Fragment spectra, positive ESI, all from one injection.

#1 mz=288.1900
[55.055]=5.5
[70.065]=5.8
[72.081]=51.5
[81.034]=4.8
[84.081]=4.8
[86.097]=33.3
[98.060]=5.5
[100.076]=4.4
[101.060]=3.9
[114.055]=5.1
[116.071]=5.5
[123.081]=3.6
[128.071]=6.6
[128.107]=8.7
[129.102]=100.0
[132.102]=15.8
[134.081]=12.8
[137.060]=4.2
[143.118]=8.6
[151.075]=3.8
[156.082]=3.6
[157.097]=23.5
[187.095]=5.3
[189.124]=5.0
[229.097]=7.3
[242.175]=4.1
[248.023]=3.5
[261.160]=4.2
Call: Likely formula C13H25N3O4 ([M+H]+, ion C13H26N3O4+). Estimated probability 0.93. Observed at 1.9 min.
Possible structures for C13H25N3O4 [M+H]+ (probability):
  Gly-Val-Leu, CC(C)CC(NC(=O)C(NC(=O)CN)C(C)C)C(=O)O 31%
  Gly-Val-Ile, CCC(C)C(NC(=O)C(NC(=O)CN)C(C)C)C(=O)O 7%
  none of these 62%

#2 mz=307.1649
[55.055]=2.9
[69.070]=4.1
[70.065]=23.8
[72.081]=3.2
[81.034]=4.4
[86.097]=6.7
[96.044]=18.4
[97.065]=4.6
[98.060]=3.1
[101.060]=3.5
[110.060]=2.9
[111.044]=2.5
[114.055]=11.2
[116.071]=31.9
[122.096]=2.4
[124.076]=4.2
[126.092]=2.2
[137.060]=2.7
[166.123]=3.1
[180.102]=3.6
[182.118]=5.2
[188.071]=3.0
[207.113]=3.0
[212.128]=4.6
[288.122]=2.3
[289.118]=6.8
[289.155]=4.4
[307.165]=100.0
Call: Ion formula C16H23N2O4+; adduct and structure open. Estimated probability 0.97. Observed at 1.8 min.

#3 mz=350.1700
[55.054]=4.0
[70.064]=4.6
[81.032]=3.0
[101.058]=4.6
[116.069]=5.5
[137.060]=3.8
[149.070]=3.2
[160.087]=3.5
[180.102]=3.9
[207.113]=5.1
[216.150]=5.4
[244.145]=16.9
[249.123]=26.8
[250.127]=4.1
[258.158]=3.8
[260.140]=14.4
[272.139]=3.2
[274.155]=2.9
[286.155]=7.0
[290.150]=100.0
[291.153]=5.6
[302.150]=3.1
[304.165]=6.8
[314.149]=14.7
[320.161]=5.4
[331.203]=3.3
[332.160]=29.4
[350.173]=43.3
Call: Likely formula C17H23N3O5 ([M+H]+, ion C17H24N3O5+). Estimated probability 0.91. Observed at 2.2 min.
Possible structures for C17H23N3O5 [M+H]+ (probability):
  Ser-Phe-Pro, NC(CO)C(=O)NC(Cc1ccccc1)C(=O)N1CCCC1C(=O)O 18%
  Phe-Ser-Pro, NC(Cc1ccccc1)C(=O)NC(CO)C(=O)N1CCCC1C(=O)O 6%
  none of these 76%

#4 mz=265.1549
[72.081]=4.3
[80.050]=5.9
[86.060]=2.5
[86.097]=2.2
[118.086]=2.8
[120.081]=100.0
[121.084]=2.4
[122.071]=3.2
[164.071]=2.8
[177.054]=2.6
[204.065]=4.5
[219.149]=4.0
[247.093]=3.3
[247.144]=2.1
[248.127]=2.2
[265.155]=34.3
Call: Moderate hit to Phenylalanylvaline, CC(C)C(NC(=O)C(N)Cc1ccccc1)C(=O)O; C14H20N2O3 as [M+H]+. The formula is firmer than the structure. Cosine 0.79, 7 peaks. Observed at 1.6 min.

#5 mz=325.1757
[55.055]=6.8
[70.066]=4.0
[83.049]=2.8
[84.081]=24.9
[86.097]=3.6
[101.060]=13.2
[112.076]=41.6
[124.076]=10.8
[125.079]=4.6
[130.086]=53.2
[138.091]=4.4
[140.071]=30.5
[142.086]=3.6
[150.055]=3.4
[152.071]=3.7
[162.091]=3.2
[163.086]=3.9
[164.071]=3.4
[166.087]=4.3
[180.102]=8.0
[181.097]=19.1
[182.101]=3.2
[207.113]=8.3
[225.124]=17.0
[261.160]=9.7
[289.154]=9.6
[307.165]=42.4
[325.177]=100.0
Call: Ion formula C16H25N2O5+; adduct and structure open. Estimated probability 0.93. Observed at 2.1 min.

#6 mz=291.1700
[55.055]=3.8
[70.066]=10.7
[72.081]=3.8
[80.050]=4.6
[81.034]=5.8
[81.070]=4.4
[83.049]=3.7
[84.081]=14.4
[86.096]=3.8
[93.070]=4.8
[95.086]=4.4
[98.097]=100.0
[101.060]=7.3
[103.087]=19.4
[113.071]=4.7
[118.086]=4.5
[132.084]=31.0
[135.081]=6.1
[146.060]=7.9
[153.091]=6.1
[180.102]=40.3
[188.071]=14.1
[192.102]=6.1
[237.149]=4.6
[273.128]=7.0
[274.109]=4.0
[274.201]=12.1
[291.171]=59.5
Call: Likely formula C16H22N2O3 ([M+H]+, ion C16H23N2O3+). Estimated probability 1.00. Observed at 1.9 min.
Possible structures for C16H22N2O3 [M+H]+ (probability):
  ethyl piperidinoacetylaminobenzoate, CCOC(=O)c1ccc(NC(=O)CN2CCCCC2)cc1 19%
  2-(azepane-2-carbonylamino)-3-phenylpropanoic acid, O=C(O)C(Cc1ccccc1)NC(=O)C1CCCCCN1 7%
  NC1(C(=O)NC(Cc2ccccc2)C(=O)O)CCCCC1 (in silico) 3%
  none of these 71%

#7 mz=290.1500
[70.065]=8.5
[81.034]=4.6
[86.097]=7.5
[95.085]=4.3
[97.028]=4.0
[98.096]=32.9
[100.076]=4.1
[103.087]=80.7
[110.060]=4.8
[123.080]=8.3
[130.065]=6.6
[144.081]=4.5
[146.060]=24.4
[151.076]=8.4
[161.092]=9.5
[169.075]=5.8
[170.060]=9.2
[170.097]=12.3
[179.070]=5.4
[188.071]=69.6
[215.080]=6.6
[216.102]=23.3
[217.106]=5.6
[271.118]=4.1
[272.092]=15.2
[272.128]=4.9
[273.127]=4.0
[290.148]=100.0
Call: Likely formula C15H19N3O3 ([M+H]+, ion C15H20N3O3+). Estimated probability 0.90. Observed at 2.0 min.

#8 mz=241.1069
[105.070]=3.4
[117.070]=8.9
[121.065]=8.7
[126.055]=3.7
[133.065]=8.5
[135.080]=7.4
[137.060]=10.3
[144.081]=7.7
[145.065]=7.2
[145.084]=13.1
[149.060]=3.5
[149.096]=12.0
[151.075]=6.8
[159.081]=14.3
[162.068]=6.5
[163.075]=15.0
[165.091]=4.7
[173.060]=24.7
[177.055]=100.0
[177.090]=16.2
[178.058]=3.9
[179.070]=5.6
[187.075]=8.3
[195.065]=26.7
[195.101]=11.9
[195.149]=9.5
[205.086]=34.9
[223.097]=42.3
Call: Likely formula C12H16O5 ([M+H]+, ion C12H17O5+). Estimated probability 0.96. Observed at 2.2 min.

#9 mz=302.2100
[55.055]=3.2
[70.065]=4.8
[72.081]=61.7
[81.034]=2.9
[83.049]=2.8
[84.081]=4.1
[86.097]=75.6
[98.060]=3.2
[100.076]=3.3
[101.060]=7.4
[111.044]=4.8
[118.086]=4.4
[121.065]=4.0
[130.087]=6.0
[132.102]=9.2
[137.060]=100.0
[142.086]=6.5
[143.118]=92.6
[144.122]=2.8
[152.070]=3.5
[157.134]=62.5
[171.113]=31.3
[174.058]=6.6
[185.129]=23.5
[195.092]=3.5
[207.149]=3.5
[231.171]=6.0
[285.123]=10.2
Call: Likely formula C14H27N3O4 ([M+H]+, ion C14H28N3O4+). Estimated probability 0.95. Observed at 1.8 min.

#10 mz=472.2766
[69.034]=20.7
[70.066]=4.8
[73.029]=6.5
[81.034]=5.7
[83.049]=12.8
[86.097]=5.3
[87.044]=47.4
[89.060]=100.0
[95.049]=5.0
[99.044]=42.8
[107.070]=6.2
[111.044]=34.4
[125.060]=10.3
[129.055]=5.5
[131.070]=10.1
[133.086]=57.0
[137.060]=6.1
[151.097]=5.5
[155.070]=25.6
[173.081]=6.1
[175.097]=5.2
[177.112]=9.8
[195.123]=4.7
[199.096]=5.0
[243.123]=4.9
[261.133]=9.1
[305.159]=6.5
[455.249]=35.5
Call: Likely formula C20H38O11 ([M+NH4]+, ion C20H42NO11+). Estimated probability 0.97. Observed at 2.1 min.
Possible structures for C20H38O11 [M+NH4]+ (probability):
  OCCOCCOCCOCCOC1COC2C(OCCOCCOCCO)COC12 (in silico) 12%
  OCCOCCOCCOCCOC=COC=COCCOCCOCCOCCO (in silico) 3%
  none of these 85%

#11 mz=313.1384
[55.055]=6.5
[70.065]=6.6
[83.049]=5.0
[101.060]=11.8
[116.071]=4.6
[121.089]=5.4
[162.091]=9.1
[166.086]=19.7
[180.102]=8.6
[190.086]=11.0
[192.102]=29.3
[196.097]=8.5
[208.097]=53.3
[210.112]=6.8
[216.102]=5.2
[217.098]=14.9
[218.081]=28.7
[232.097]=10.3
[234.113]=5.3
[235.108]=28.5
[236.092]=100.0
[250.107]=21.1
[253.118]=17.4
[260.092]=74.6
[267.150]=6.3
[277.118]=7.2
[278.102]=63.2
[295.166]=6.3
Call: Likely formula C14H20N2O6 ([M+H]+, ion C14H21N2O6+). Estimated probability 0.84. Observed at 1.6 min.

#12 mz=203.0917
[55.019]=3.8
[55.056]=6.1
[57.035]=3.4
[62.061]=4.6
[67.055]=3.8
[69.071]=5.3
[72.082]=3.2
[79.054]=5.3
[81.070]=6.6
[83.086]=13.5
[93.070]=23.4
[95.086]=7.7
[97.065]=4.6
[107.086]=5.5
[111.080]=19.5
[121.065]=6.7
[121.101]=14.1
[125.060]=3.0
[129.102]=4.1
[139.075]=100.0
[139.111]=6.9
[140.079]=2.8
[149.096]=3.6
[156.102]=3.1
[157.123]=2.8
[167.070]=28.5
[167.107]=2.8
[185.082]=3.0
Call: Likely formula C9H14O5 ([M+H]+, ion C9H15O5+). Estimated probability 0.86. Observed at 1.7 min.

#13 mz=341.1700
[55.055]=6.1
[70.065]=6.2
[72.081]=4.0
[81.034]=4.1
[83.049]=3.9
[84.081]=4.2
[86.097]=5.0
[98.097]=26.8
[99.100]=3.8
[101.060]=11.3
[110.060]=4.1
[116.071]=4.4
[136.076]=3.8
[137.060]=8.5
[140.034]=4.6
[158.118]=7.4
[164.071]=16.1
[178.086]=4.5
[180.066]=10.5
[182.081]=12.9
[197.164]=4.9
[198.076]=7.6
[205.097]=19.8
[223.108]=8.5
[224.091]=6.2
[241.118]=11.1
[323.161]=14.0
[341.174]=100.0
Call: No annotation. Observed at 1.8 min.

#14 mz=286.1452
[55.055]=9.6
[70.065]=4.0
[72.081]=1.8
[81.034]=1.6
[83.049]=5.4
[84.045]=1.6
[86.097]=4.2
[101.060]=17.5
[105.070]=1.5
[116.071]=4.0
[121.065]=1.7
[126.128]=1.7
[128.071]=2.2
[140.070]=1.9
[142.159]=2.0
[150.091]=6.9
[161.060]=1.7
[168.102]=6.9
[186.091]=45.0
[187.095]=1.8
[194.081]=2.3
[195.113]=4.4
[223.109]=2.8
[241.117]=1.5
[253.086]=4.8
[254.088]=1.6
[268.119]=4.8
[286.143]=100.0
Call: Ion formula C17H20NO3+; adduct and structure open. Estimated probability 1.00. Observed at 1.9 min.

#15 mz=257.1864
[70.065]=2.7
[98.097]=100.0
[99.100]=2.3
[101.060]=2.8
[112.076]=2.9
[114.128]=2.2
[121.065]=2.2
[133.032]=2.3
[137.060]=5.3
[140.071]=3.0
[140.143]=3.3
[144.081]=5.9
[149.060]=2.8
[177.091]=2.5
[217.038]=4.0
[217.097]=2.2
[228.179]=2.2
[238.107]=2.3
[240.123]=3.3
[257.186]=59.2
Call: Likely formula C13H24N2O3 ([M+H]+, ion C13H25N2O3+). Estimated probability 0.92. Observed at 1.7 min.

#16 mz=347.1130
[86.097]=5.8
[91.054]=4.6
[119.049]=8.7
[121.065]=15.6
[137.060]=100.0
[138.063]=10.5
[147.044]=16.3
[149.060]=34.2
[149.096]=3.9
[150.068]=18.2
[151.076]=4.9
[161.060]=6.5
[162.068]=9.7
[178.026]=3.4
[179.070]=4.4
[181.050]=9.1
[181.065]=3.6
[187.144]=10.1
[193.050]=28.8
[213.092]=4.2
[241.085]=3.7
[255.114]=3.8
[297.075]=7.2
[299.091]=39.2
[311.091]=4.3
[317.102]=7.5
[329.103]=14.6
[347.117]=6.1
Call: Ion formula C18H19O7+; adduct and structure open. Estimated probability 1.00. Observed at 2.1 min.
Possible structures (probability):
  guaiacylglycerol-beta-vanillic acid ether, COc1cc(C(O)C(CO)Oc2ccc(C(=O)O)cc2OC)ccc1O as [M+H-H2O]+ 27%
  COc1cc(C2Oc3cc(C=O)cc(OC)c3OC2CO)ccc1O as [M+H]+ 5%
  COc1cc(C2Oc3c(OC)cc(C(=O)O)cc3C2CO)ccc1O as [M+H]+ 5%
  none of these 63%

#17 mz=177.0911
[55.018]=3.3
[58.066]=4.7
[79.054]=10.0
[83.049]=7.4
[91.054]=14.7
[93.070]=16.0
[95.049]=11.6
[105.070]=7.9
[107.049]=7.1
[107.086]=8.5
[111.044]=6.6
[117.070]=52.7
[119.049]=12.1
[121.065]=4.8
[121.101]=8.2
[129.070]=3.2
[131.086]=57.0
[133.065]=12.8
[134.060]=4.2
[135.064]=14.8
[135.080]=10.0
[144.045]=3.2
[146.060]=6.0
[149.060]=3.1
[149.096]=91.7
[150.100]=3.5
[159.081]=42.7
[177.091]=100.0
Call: Ion formula C11H13O2+; adduct and structure open. Estimated probability 1.00. Observed at 2.2 min.

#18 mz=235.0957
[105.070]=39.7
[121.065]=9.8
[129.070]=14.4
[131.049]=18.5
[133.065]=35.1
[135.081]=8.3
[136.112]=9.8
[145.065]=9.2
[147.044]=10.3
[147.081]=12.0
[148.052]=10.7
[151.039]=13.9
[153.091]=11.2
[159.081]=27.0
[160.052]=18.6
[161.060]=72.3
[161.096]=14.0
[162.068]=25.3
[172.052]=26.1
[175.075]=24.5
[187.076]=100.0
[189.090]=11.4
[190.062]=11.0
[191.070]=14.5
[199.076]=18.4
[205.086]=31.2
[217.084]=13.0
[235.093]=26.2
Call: Ion formula C13H15O4+; adduct and structure open. Estimated probability 1.00. Observed at 2.1 min.

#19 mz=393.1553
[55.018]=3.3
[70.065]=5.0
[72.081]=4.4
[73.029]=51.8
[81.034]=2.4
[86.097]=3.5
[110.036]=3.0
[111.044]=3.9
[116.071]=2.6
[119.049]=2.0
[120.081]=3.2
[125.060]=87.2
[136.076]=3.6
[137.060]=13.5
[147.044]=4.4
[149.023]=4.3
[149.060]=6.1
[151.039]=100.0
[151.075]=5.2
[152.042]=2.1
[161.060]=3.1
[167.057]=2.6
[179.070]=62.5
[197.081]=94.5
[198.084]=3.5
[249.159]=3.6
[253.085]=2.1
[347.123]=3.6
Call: Ion formula C20H25O8+; adduct and structure open. Likely class: Organooxygen compounds. Estimated probability 1.00. Observed at 2.1 min.

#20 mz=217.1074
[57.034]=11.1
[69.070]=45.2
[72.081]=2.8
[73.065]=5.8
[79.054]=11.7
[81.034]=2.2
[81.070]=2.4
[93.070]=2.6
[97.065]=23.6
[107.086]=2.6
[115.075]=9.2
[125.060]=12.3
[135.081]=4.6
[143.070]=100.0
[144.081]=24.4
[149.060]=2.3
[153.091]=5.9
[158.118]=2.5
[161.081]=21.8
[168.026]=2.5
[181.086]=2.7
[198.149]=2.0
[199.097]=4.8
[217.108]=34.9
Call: Tentative composition C10H17O5+. Estimated probability 0.81. Observed at 1.8 min.

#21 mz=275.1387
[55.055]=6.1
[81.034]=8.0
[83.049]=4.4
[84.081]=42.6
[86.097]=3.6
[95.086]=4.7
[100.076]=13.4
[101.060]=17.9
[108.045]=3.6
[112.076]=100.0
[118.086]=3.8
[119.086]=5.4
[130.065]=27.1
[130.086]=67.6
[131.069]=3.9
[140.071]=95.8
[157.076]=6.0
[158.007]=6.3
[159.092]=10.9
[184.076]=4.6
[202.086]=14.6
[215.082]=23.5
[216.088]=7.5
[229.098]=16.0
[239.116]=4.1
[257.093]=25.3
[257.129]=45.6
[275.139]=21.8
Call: Likely formula C15H18N2O3 ([M+H]+, ion C15H19N2O3+). Estimated probability 0.92. Observed at 2.2 min.
Possible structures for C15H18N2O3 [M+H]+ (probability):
  O=C(O)CCCCNCC(=O)c1c[nH]c2ccccc12 (in silico) 10%
  none of these 90%

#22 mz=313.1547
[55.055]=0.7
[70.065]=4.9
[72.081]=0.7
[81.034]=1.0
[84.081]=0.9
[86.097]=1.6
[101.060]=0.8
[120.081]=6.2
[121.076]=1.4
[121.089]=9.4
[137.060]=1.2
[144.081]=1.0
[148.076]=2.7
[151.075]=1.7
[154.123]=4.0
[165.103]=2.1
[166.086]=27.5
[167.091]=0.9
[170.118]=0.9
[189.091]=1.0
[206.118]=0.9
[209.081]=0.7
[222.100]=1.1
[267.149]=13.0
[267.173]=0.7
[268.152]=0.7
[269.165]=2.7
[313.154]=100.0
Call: Likely formula C18H20N2O3 ([M+H]+, ion C18H21N2O3+). Estimated probability 0.97. Observed at 2.2 min.
Possible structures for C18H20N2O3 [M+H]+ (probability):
  Phe-Phe, NC(Cc1ccccc1)C(=O)NC(Cc1ccccc1)C(=O)O 28%
  none of these 72%

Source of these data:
Sample origin: Homo sapiens
Instrument: Q Exactive
Study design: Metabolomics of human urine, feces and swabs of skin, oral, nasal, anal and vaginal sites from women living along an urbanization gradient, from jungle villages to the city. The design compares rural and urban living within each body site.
Material: feces
Extract: ethanol-water (9:1)
Clinical group: healthy
Method: C18 positive ESI, Q Exactive
Study: Amerindians UrbanizationGradient
Keywords: feces, urine, skin, urban
